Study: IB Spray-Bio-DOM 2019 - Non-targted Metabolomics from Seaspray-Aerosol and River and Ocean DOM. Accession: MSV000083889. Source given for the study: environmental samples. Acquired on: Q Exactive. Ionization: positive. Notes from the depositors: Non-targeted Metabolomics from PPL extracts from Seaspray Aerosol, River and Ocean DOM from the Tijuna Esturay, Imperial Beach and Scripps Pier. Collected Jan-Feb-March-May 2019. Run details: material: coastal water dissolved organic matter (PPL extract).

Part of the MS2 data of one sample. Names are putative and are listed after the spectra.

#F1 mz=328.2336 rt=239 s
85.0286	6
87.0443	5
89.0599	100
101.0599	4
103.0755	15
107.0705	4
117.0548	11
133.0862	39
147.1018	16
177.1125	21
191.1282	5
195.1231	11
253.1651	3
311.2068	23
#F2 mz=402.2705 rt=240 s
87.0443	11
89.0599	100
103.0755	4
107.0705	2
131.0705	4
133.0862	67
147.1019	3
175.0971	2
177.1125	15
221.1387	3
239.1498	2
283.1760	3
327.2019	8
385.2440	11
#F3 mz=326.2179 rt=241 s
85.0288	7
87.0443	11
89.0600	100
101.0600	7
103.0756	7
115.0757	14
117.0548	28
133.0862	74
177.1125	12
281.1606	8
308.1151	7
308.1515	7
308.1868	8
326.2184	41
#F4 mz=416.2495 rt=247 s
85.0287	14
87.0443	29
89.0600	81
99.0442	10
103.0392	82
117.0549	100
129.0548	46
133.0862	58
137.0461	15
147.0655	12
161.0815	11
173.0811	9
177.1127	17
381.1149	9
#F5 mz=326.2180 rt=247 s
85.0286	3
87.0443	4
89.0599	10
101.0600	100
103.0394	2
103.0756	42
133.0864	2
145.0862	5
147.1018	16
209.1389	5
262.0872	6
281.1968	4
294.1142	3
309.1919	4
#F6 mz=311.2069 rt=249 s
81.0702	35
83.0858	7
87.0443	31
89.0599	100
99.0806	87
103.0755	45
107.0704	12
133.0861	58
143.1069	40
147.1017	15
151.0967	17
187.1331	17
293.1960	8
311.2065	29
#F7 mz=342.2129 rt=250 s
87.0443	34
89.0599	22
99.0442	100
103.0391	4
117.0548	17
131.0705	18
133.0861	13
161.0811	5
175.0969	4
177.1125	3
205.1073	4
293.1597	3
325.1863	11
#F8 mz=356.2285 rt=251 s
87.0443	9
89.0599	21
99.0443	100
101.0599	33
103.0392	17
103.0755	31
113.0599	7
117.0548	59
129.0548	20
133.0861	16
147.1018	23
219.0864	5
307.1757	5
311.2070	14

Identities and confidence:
F1 (328.2336): C14H34NO7+; most likely C14H30O7 as [M+NH4]+. No structure assigned. Likely class: Organooxygen compounds. Confidence 0.99.
Chance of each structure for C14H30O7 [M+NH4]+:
  10% OCCCOCCOCCOCCOCCOCCCO
  5% OCCCOCCCOCCOCCOCCOCCO (in silico)
  4% CC(O)COC(C)COCCOCCOCCOCCO (in silico)
  81% not listed
Fragment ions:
  m/z 85.0286 C4H5O2+
  m/z 87.0443 C4H7O2+
  m/z 89.0599 C4H9O2+
  m/z 101.0599 C5H9O2+
  m/z 103.0755 C5H11O2+
  m/z 117.0548 C5H9O3+
  m/z 147.1018 C7H15O3+
  m/z 177.1125 C8H17O4+
  m/z 195.1231 C8H19O5+
  m/z 311.2068 C14H31O7+ loss of NH3
F2 (402.2705): C17H40NO9+; most likely C17H36O9 as [M+NH4]+. No structure assigned. Likely class: Organooxygen compounds. Confidence 0.98.
Chance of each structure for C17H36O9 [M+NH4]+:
  23% COCCOCCOCCOCCOCCOCCOCCOCCO
  6% OCCOCCOCCOCCCOCCOCCOCCOCCO (in silico)
  3% OCCOCCOCCCOCCOCCOCCOCCOCCO (in silico)
  68% not listed
Fragment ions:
  m/z 87.0443 C4H7O2+
  m/z 89.0599 C4H9O2+
  m/z 131.0705 C6H11O3+
  m/z 177.1125 C8H17O4+
  m/z 327.2019 C14H31O8+ loss of C3H9NO
  m/z 385.2440 C17H37O9+ loss of NH3
F3 (326.2179): C14H32NO7+; most likely C14H28O7 as [M+NH4]+. No structure assigned. Confidence 0.94.
Chance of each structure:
  10% C=COCCOCCOCCOCCOCCOCCO as [M+NH4]+
  8% 21-Crown-7, C1COCCOCCOCCOCCOCCOCCO1 as [M+NH4]+
  4% NCCOCCOCCOCCOCCOCCOCCO as [M+H]+
  78% not listed
Fragment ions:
  m/z 85.0288 C4H5O2+
  m/z 87.0443 C4H7O2+
  m/z 89.0600 C4H9O2+
  m/z 101.0600 C5H9O2+
  m/z 103.0756 C5H11O2+
  m/z 115.0757 C6H11O2+
  m/z 117.0548 C5H9O3+
  m/z 177.1125 C8H17O4+
  m/z 281.1606 C12H25O7+ loss of C2H7N
  m/z 326.2184 C14H32NO7+ (precursor)
F4 (416.2495): C17H38NO10+; most likely C17H34O10 as [M+NH4]+. No structure assigned. Confidence 0.98.
Chance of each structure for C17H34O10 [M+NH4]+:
  26% COC(=O)COCCOCCOCCOCCOCCOCCOCCO
  74% not listed
Fragment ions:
  m/z 85.0287 C4H5O2+
  m/z 87.0443 C4H7O2+
  m/z 89.0600 C4H9O2+
  m/z 99.0442 C5H7O2+
  m/z 103.0392 C4H7O3+
  m/z 117.0549 C5H9O3+
  m/z 129.0548 C6H9O3+
  m/z 147.0655 C6H11O4+
  m/z 161.0815 C7H13O4+
  m/z 173.0811 C8H13O4+
  m/z 177.1127 C8H17O4+
F5 (326.2180): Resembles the [M+NH4]+ spectrum of 2,5,8,11,14,17-Hexaoxaoctadecane (COCCOCCOCCOCCOCCOC, m/z 284.2068); the precursor differs by +C2H2O. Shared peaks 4, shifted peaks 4. Ion C14H32NO7+, neutral C14H28O7. The scaffold is a hypothesis.
Fragment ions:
  m/z 87.0443 C4H7O2+
  m/z 89.0599 C4H9O2+
  m/z 101.0600 C5H9O2+
  m/z 103.0756 C5H11O2+
  m/z 145.0862 C7H13O3+
  m/z 147.1018 C7H15O3+
F6 (311.2069): C14H31O7+; most likely C14H30O7 as [M+H]+. No structure assigned. Confidence 0.95.
Fragment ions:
  m/z 81.0702 C6H9+
  m/z 83.0858 C6H11+
  m/z 87.0443 C4H7O2+
  m/z 89.0599 C4H9O2+
  m/z 99.0806 C6H11O+
  m/z 103.0755 C5H11O2+
  m/z 107.0704 C4H11O3+
  m/z 143.1069 C8H15O2+
  m/z 147.1017 C7H15O3+
  m/z 151.0967 C6H15O4+
  m/z 293.1960 C14H29O6+ loss of H2O
  m/z 311.2065 C14H31O7+ (precursor)
F7 (342.2129): C14H32NO8+; most likely C14H28O8 as [M+NH4]+. No structure assigned. Confidence 0.99.
Chance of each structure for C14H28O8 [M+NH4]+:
  23% COC(=O)CCOCCOCCOCCOCCOCCO
  77% not listed
Fragment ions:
  m/z 87.0443 C4H7O2+
  m/z 89.0599 C4H9O2+
  m/z 99.0442 C5H7O2+
  m/z 103.0391 C4H7O3+
  m/z 117.0548 C5H9O3+
  m/z 131.0705 C6H11O3+
  m/z 161.0811 C7H13O4+
  m/z 325.1863 C14H29O8+ loss of NH3
F8 (356.2285): C15H34NO8+; most likely C15H30O8 as [M+NH4]+. No structure assigned. Confidence 0.94.
Fragment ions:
  m/z 87.0443 C4H7O2+
  m/z 89.0599 C4H9O2+
  m/z 99.0443 C5H7O2+
  m/z 101.0599 C5H9O2+
  m/z 103.0392 C4H7O3+
  m/z 103.0755 C5H11O2+
  m/z 113.0599 C6H9O2+
  m/z 117.0548 C5H9O3+
  m/z 129.0548 C6H9O3+
  m/z 147.1018 C7H15O3+
  m/z 307.1757 C14H27O7+ loss of CH7NO
  m/z 311.2070 C14H31O7+ loss of CH3NO
